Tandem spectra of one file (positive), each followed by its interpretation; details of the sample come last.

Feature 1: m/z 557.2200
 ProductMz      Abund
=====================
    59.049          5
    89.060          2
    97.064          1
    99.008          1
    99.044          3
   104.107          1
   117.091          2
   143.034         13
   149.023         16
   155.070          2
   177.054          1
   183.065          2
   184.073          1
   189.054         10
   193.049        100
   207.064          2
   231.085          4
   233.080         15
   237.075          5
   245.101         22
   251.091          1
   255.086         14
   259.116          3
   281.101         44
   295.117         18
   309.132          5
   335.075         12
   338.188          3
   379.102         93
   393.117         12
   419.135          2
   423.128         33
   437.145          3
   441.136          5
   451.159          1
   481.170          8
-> Tentative composition C26H37O13+. tR 11.9 min.
Assigned peaks: 481.170 C23H29O11+ (loss of C3H8O2); 423.128 C20H23O10+; 393.117 C19H21O9+; 379.102 C18H19O9+; 335.075 C16H15O8+; 309.132 C16H21O6+; 295.117 C15H19O6+; 281.101 C14H17O6+; 255.086 C12H15O6+; 245.101 C11H17O6+; 237.075 C12H13O5+; 233.080 C13H13O4+; 193.049 C10H9O4+; 189.054 C11H9O3+; 149.023 C8H5O3+; 143.034 C6H7O4+; 59.049 C3H7O+

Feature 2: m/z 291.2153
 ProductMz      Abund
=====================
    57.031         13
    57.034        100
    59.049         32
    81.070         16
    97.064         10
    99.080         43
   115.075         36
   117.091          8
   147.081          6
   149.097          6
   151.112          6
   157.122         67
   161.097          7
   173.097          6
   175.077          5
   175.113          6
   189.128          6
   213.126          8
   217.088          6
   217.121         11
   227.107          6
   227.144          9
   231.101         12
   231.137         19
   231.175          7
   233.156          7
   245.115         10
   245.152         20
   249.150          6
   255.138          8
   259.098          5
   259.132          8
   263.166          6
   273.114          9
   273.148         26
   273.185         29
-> The ion is C15H31O5+. tR 11.3 min.
Possible structures for C15H30O5 [M+H]+ (probability): C=CCOCC(C)OCC(C)OCC(C)OCC(C)O 0.07; CC=COCC(C)OCC(C)OCC(C)OCC(C)O 0.06; 2-[2-[2-(2-hydroxypropoxy)propoxy]propoxy]hex-5-en-3-ol, C=CCC(O)C(C)OCC(C)OCC(C)OCC(C)O 0.05; other 0.82
Assigned peaks: 157.122 C9H17O2+; 151.112 C10H15O+; 147.081 C10H11O+; 117.091 C6H13O2+; 115.075 C6H11O2+; 99.080 C6H11O+; 97.064 C6H9O+; 81.070 C6H9+; 59.049 C3H7O+; 57.034 C3H5O+

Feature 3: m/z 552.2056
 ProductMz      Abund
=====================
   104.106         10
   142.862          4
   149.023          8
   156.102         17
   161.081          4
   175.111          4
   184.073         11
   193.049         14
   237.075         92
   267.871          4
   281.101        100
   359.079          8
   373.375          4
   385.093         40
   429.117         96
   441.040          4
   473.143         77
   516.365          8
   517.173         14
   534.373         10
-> Likely formula C26H30O12 ([M+NH4]+, ion C26H34NO12+). tR 11.3 min.
Possible structures for C26H30O12 [M+NH4]+ (probability): O=C(OCCOCCO)c1ccc(C(=O)OCCOC(=O)c2ccc(C(=O)OCCOCCO)cc2)cc1 (in silico) 0.19; other 0.81
Assigned peaks: 473.143 C24H25O10+ (loss of C2H9NO2); 281.101 C14H17O6+; 237.075 C12H13O5+; 193.049 C10H9O4+; 184.073 C9H12O4+•; 175.111 C12H15O+; 156.102 C8H14NO2+; 149.023 C8H5O3+

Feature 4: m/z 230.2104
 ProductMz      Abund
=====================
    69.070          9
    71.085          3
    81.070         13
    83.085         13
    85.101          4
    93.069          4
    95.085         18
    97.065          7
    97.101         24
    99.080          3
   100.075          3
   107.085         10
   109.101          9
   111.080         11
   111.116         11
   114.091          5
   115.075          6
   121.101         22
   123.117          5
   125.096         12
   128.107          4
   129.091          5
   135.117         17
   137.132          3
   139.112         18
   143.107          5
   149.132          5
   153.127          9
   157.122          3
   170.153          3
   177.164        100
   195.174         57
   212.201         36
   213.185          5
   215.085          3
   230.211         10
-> The ion is C13H28NO2+. tR 11.5 min.
Assigned peaks: 230.211 C13H28NO2+ precursor; 213.185 C13H25O2+ (loss of NH3); 212.201 C13H26NO+ (loss of H2O); 195.174 C13H23O+ (loss of H2O + NH3); 177.164 C13H21+ (loss of 2 H2O + NH3); 153.127 C10H17O+ (loss of C3H11NO); 149.132 C11H17+ (loss of C2H11NO2); 143.107 C8H15O2+ (loss of C5H13N); 135.117 C10H15+ (loss of C3H13NO2); 129.091 C7H13O2+; 128.107 C7H14NO+; 125.096 C8H13O+; 123.117 C9H15+; 121.101 C9H13+; 115.075 C6H11O2+; 114.091 C6H12NO+; 111.116 C8H15+; 111.080 C7H11O+; 109.101 C8H13+; 107.085 C8H11+; 97.101 C7H13+; 97.065 C6H9O+; 95.085 C7H11+; 93.069 C7H9+; 83.085 C6H11+; 81.070 C6H9+; 69.070 C5H9+

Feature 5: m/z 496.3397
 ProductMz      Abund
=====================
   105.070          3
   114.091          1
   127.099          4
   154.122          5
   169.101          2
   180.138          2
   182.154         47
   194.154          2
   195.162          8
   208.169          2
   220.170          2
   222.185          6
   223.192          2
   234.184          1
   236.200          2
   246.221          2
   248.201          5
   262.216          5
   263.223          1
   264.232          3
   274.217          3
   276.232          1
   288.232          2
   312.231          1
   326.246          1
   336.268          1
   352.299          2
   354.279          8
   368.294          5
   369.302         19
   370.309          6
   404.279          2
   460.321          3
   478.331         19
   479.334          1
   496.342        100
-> The ion is C31H46NO4+. tR 11.5 min.
Assigned peaks: 496.342 C31H46NO4+ precursor; 478.331 C31H44NO3+ (loss of H2O); 460.321 C31H42NO2+ (loss of 2 H2O); 370.309 C25H40NO+; 369.302 C25H39NO+•; 368.294 C25H38NO+; 354.279 C24H36NO+; 352.299 C25H38N+; 288.232 C19H30NO+; 264.232 C17H30NO+; 262.216 C17H28NO+; 248.201 C16H26NO+; 236.200 C15H26NO+; 222.185 C14H24NO+; 182.154 C11H20NO+; 180.138 C11H18NO+; 169.101 C13H13+; 154.122 C9H16NO+; 105.070 C8H9+

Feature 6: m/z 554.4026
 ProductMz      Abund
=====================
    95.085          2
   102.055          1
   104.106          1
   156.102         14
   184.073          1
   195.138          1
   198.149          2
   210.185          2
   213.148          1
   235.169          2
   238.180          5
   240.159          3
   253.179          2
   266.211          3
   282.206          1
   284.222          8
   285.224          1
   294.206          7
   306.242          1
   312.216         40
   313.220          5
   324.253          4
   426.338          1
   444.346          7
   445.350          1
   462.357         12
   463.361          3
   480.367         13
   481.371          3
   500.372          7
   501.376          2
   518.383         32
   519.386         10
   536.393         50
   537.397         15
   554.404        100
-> Likely formula C31H55NO7 ([M+H]+, ion C31H56NO7+). tR 12.0 min.
Assigned peaks: 554.404 C31H56NO7+ precursor; 536.393 C31H54NO6+ (loss of H2O); 518.383 C31H52NO5+ (loss of 2 H2O); 500.372 C31H50NO4+ (loss of 3 H2O); 480.367 C28H50NO5+ (loss of C3H6O2); 462.357 C28H48NO4+ (loss of C3H8O3); 444.346 C28H46NO3+; 324.253 C19H34NO3+; 312.216 C17H30NO4+; 294.206 C17H28NO3+; 284.222 C16H30NO3+; 266.211 C16H28NO2+; 240.159 C13H22NO3+; 238.180 C14H24NO2+; 156.102 C8H14NO2+

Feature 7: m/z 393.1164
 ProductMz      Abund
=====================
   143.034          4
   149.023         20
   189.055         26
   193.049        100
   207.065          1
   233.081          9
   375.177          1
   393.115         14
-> Tentative composition C19H21O9+. tR 11.6 min.
Assigned peaks: 393.115 C19H21O9+ precursor; 233.081 C13H13O4+; 193.049 C10H9O4+; 189.055 C11H9O3+; 149.023 C8H5O3+

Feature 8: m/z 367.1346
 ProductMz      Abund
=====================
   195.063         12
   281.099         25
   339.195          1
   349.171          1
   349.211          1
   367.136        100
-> The ion is C16H24NaO8+. tR 12.2 min.
Assigned peaks: 367.136 C16H24NaO8+ precursor; 281.099 C12H18NaO6+ (loss of C4H6O2); 195.063 C8H12NaO4+

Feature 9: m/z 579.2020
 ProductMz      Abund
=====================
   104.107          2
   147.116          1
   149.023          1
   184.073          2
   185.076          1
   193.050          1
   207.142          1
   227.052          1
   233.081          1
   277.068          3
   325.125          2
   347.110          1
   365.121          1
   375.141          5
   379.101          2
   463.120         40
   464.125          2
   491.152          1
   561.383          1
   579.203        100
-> Likely formula C26H36O13 ([M+Na]+, ion C26H36NaO13+). tR 11.9 min.
Assigned peaks: 579.203 C26H36NaO13+ precursor; 463.120 C20H24NaO11+; 379.101 C18H19O9+; 375.141 C18H24NaO7+; 325.125 C14H22NaO7+; 277.068 C12H14NaO6+

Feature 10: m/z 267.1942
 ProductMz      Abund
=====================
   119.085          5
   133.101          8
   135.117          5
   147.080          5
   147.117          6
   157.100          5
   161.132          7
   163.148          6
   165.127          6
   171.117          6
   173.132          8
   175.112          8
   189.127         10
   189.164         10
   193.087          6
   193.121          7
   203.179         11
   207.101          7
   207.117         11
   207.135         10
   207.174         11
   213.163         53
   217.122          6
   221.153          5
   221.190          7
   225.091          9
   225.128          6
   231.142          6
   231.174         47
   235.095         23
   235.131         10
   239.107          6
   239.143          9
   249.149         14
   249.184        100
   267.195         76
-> The ion is C16H27O3+. tR 12.0 min.
Assigned peaks: 267.195 C16H27O3+ precursor; 249.184 C16H25O2+ (loss of H2O); 231.174 C16H23O+ (loss of 2 H2O); 221.190 C15H25O+ (loss of CH2O2); 221.153 C14H21O2+ (loss of C2H6O); 213.163 C16H21+ (loss of 3 H2O); 207.174 C14H23O+ (loss of C2H4O2); 203.179 C15H23+ (loss of CH2O2 + H2O); 193.121 C12H17O2+ (loss of C4H10O); 189.164 C14H21+ (loss of C2H6O3); 189.127 C13H17O+ (loss of C3H10O2); 173.132 C13H17+ (loss of C3H10O3); 171.117 C13H15+ (loss of C3H12O3); 165.127 C11H17O+; 163.148 C12H19+; 161.132 C12H17+; 147.117 C11H15+; 135.117 C10H15+; 133.101 C10H13+; 119.085 C9H11+

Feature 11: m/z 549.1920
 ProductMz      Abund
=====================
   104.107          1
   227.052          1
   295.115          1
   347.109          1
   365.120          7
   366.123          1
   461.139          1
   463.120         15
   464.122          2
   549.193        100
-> Likely formula C25H34O12 ([M+Na]+, ion C25H34NaO12+). tR 11.8 min.
Assigned peaks: 549.193 C25H34NaO12+ precursor; 463.120 C20H24NaO11+ (loss of C5H10O); 461.139 C21H26NaO10+ (loss of C4H8O2); 365.120 C16H22NaO8+; 347.109 C16H20NaO7+; 295.115 C13H20NaO6+; 227.052 C8H12NaO6+

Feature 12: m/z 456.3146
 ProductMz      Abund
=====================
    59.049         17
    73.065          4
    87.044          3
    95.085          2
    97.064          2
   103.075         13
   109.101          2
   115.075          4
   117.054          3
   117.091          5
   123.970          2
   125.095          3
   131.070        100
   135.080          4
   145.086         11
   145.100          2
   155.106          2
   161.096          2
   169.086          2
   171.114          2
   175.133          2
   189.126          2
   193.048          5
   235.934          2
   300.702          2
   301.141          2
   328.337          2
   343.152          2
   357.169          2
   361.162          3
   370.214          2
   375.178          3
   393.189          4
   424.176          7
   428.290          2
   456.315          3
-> Likely formula C21H42O9 ([M+NH4]+, ion C21H46NO9+). tR 11.4 min.
Possible structures for C21H42O9 [M+NH4]+ (probability): CC(O)COC(C)COC(C)COC(C)COC(C)COC(C)COC(C)C(=O)O (in silico) 0.15; CC(O)COC(C)COC(C)COC(C)COC(C)COC(C)COCCC(=O)O 0.05; other 0.80
Assigned peaks: 456.315 C21H46NO9+ precursor; 193.048 C10H9O4+; 145.086 C7H13O3+; 131.070 C6H11O3+; 117.091 C6H13O2+; 115.075 C6H11O2+; 103.075 C5H11O2+; 73.065 C4H9O+; 59.049 C3H7O+

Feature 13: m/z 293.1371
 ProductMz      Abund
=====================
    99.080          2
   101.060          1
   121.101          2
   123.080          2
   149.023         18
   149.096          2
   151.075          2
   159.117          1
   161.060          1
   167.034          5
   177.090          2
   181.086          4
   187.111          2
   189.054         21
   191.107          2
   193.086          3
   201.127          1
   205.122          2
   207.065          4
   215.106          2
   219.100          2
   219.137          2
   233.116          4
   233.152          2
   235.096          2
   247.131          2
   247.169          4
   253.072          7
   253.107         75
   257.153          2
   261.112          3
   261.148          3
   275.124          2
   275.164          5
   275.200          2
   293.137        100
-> Tentative composition C16H21O5+. tR 12.1 min.
Assigned peaks: 293.137 C16H21O5+ precursor; 253.107 C13H17O5+ (loss of C3H4); 233.116 C14H17O3+ (loss of C2H4O2); 207.065 C11H11O4+ (loss of C5H10O); 189.054 C11H9O3+; 181.086 C10H13O3+; 167.034 C8H7O4+; 149.023 C8H5O3+

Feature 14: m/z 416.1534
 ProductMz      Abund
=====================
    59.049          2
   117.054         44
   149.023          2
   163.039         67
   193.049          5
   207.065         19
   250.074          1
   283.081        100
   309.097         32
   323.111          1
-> Likely formula C18H22O10 ([M+NH4]+, ion C18H26NO10+). tR 11.9 min.
Assigned peaks: 309.097 C15H17O7+; 283.081 C13H15O7+; 207.065 C11H11O4+; 193.049 C10H9O4+; 163.039 C9H7O3+; 117.054 C5H9O3+

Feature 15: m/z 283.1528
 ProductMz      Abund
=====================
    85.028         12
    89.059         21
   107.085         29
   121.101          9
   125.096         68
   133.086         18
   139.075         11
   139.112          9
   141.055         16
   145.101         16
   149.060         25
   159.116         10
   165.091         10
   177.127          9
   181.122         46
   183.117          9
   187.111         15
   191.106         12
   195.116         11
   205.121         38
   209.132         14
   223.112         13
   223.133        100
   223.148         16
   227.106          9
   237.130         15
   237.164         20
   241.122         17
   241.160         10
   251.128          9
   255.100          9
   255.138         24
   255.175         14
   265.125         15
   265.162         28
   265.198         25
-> Likely formula C15H22O5 ([M+H]+, ion C15H23O5+). tR 11.7 min.
Assigned peaks: 251.128 C14H19O4+ (loss of CH4O); 223.133 C13H19O3+ (loss of C2H4O2); 205.121 C13H17O2+ (loss of C2H6O3); 191.106 C12H15O2+ (loss of C3H8O3); 187.111 C13H15O+ (loss of C2H8O4); 183.117 C14H15+; 181.122 C11H17O2+; 177.127 C12H17O+; 165.091 C10H13O2+; 159.116 C12H15+; 149.060 C9H9O2+; 145.101 C11H13+; 141.055 C7H9O3+; 139.112 C9H15O+; 139.075 C8H11O2+; 133.086 C6H13O3+; 125.096 C8H13O+; 121.101 C9H13+; 107.085 C8H11+; 89.059 C4H9O2+; 85.028 C4H5O2+

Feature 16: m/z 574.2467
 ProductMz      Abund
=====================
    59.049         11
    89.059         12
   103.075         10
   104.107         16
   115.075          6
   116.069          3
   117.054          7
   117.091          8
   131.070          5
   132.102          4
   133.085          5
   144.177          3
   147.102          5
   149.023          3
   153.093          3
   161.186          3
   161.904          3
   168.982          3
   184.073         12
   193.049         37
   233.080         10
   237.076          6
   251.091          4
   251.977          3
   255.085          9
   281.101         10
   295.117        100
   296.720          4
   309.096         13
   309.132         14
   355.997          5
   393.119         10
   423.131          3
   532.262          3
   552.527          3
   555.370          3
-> The ion is C26H40NO13+. tR 11.5 min.
Assigned peaks: 309.132 C16H21O6+; 309.096 C15H17O7+; 295.117 C15H19O6+; 281.101 C14H17O6+; 255.085 C12H15O6+; 251.091 C13H15O5+; 237.076 C12H13O5+; 233.080 C13H13O4+; 193.049 C10H9O4+; 184.073 C9H12O4+•; 147.102 C7H15O3+; 133.085 C6H13O3+; 131.070 C6H11O3+; 117.091 C6H13O2+; 117.054 C5H9O3+; 115.075 C6H11O2+; 103.075 C5H11O2+; 89.059 C4H9O2+; 59.049 C3H7O+

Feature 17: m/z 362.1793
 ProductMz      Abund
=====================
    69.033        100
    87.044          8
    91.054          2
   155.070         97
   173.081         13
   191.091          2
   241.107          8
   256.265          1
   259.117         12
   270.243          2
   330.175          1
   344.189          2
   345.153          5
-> Likely formula C16H24O8 ([M+NH4]+, ion C16H28NO8+). tR 12.1 min.
Possible structures for C16H24O8 [M+NH4]+ (probability): CC1CC(=O)OC(C)CC(=O)OC(C)CC(=O)OC(C)CC(=O)O1 0.48; CC=CC(=O)OC(C)CC(=O)OC(C)CC(=O)OC(C)CC(=O)O (in silico) 0.03; other 0.49
Assigned peaks: 345.153 C16H25O8+ (loss of NH3); 259.117 C12H19O6+; 241.107 C12H17O5+; 173.081 C8H13O4+; 155.070 C8H11O3+; 87.044 C4H7O2+; 69.033 C4H5O+

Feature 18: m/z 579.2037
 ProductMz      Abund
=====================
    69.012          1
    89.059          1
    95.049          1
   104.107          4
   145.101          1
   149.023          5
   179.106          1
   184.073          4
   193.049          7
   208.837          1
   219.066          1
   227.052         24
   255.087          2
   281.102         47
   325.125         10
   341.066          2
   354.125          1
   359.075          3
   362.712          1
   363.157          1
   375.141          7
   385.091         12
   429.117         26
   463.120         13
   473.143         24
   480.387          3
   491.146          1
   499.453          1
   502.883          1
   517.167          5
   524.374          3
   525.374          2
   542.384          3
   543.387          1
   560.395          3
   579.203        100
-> Unassigned. tR 11.7 min.

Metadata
Source given for the study: environmental samples
Acquired on: LTQ Orbitrap Elite
Extract: solid phase extraction, PPL 200 mg
Material: bulk seawater dissolved organic matter
Project: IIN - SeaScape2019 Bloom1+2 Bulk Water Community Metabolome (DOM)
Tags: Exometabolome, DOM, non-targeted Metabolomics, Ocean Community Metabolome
